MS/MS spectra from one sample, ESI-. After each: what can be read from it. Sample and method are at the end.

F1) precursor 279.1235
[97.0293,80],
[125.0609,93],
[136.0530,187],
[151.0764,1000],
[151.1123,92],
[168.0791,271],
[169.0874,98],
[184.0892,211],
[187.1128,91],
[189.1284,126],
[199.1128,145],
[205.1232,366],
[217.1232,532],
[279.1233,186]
Ion C15H19O5-, likely [M-H]- of C15H20O5; structure open. Collision energy 27.5.
Candidates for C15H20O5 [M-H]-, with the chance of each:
Phaseic acid, CC(C=CC1(O)C2(C)COC1(C)CC(=O)C2)=CC(=O)O, p=0.22
CC(C=CC1(O)C(C)(C)CC(=O)CC12CO2)=CC(=O)O, p=0.04
CC(C=CC12OCC1(O)CC(=O)CC2(C)C)=CC(=O)O, p=0.04
not listed, p=0.70
Peak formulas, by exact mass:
97.0293 C5H5O2-
125.0609 C7H9O2-
136.0530 C8H8O2-•
151.0764 C9H11O2-
151.1123 C10H15O-
168.0791 C9H12O3-•
169.0874 C9H13O3-
184.0892 C13H12O-•
187.1128 C13H15O-
189.1284 C13H17O-
199.1128 C14H15O-
205.1232 C13H17O2-
217.1232 C14H17O2-
279.1233 C15H19O5- (precursor)

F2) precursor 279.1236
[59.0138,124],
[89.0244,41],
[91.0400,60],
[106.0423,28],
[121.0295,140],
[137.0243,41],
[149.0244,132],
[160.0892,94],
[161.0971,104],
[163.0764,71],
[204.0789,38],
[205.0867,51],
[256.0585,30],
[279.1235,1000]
The ion is C15H19O5-. Collision energy 27.5.
Peak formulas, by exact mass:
59.0138 C2H3O2-
89.0244 C3H5O3-
91.0400 C3H7O3-
106.0423 C7H6O-•
121.0295 C7H5O2-
137.0243 C7H5O3-
149.0244 C8H5O3-
160.0892 C11H12O-•
161.0971 C11H13O-
163.0764 C10H11O2-
204.0789 C12H12O3-•
205.0867 C12H13O3-
279.1235 C15H19O5- (precursor)

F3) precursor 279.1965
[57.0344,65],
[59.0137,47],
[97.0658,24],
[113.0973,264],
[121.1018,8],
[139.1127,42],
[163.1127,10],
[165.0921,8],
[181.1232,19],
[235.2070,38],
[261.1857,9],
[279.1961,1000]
The ion is C17H27O3-. Collision energy 27.5.
Peak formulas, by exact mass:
57.0344 C3H5O-
59.0137 C2H3O2-
97.0658 C6H9O-
113.0973 C7H13O-
139.1127 C9H15O-
181.1232 C11H17O2-
235.2070 C16H27O-
279.1961 C17H27O3- (precursor)

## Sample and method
Source given for the study: Stemona japonica
Instrument: Q Exactive
Study: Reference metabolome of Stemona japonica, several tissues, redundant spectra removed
